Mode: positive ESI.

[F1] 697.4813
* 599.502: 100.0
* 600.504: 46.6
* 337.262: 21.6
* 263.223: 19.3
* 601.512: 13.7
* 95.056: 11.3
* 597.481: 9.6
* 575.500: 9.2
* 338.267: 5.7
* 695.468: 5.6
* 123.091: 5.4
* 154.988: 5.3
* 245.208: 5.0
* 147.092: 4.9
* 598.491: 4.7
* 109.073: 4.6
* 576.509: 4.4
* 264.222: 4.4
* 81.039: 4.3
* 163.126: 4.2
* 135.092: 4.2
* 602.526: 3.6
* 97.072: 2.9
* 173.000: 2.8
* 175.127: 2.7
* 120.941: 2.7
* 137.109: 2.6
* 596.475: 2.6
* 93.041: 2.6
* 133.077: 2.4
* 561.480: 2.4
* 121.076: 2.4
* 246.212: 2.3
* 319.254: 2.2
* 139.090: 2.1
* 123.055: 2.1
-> Likely formula C39H69O8P ([M+H]+, ion C39H70O8P+). Class: Glycerophospholipids. RT 6.4 min.
Peak formulas, by exact mass: 599.502 = C39H67O4+ (H3PO4 lost); 263.223 = C14H31O4+

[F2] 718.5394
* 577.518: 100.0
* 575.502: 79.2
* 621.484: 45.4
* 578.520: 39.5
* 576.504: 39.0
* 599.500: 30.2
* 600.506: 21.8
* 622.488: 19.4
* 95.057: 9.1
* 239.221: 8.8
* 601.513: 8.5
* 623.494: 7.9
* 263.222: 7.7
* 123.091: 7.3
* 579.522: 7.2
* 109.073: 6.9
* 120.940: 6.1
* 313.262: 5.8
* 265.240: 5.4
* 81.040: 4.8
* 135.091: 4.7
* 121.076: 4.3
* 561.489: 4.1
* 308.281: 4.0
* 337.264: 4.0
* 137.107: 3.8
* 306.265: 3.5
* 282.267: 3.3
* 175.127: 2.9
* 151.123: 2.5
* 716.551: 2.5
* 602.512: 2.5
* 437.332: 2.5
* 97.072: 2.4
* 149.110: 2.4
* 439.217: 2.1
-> Level 3: PE 34:1 | C39H76NO8P | [M+H]+. RT 6.8 min.
Peak formulas, by exact mass: 621.484 = C34H70O7P+ (C5H7NO lost); 577.518 = C37H69O4+; 575.502 = C37H67O4+; 561.489 = C36H65O4+; 263.222 = C14H31O4+

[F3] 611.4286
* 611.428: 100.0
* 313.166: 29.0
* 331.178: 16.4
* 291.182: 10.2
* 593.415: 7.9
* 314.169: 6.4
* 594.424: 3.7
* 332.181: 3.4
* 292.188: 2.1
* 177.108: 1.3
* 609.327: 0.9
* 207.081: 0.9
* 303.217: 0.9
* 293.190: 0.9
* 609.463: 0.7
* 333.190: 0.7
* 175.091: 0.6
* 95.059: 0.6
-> Formula C33H58N2O8 ([M+H]+), rings plus double bonds: 6. No structure assigned. RT 6.9 min.
Peak formulas, by exact mass: 611.428 = C33H59N2O8+ (precursor); 594.424 = C33H58N2O7+•; 593.415 = C33H57N2O7+ (H2O lost); 331.178 = C19H25NO4+•; 313.166 = C16H25O6+; 291.182 = C17H25NO3+•

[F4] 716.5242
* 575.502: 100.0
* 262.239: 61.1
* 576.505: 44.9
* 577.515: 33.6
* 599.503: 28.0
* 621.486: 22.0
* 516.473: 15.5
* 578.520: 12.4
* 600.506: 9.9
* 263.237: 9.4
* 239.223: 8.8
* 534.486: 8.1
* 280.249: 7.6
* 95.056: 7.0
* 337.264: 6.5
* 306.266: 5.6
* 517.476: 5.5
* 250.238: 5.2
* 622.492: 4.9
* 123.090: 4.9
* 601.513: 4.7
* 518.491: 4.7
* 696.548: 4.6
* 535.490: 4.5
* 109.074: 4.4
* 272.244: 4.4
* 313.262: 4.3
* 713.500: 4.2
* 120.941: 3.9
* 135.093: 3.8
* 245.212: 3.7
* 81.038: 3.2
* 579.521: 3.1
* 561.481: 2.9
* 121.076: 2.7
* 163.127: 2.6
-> Lipid: PE 34:2 (C39H74NO8P, [M+H]+). RT 7.0 min.
Peak formulas, by exact mass: 621.486 = C34H70O7P+ (C5H5NO lost); 575.502 = C37H67O4+; 534.486 = C34H64NO3+; 518.491 = C34H64NO2+; 263.237 = C18H31O+; 262.239 = C14H32NO3+

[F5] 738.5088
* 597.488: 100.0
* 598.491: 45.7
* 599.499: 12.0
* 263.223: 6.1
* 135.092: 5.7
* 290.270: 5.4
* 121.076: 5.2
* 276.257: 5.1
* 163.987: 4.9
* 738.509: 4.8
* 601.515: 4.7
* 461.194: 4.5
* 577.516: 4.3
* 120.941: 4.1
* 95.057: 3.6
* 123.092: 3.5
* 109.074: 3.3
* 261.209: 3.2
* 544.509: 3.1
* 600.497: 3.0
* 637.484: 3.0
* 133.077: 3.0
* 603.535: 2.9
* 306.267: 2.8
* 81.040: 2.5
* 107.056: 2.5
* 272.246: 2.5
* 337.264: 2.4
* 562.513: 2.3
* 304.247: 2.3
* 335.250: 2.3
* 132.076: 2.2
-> [M+H]+ of PE 36:5, C41H72NO8P (rule-based lipid annotation). Only the total of carbons and double bonds is known. RT 7.3 min.
Peak formulas, by exact mass: 738.509 = C41H73NO8P+ (precursor); 597.488 = C39H65O4+; 577.516 = C37H69O4+; 290.270 = C16H36NO3+

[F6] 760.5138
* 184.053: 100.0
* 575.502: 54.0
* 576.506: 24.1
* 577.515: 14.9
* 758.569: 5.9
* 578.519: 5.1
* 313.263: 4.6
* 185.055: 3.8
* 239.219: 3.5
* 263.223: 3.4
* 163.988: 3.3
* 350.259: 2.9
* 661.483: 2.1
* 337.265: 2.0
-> [M+H]+ of PS 34:2, C40H74NO10P (rule-based lipid annotation). RT 9.2 min.
Peak formulas, by exact mass: 575.502 = C37H67O4+

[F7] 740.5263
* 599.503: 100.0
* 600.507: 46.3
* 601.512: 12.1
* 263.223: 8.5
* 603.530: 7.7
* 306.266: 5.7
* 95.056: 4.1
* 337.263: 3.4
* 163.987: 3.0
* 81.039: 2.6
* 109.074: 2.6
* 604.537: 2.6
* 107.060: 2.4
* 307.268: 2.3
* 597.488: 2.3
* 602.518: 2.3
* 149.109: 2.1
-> Level 3: PE 36:4 | C41H74NO8P | [M+H]+. RT 9.3 min.
Peak formulas, by exact mass: 599.503 = C39H67O4+

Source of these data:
Sample origin: Coprinopsis atramentaria
Acquired on: impact HD
Setting: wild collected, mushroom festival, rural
Material: mushroom fruiting body tissue
Extract: methanol
Dataset: Mount Pisgah Mushrooms 2019 Samples
Keywords: Mushrooms, Mount Pisgah
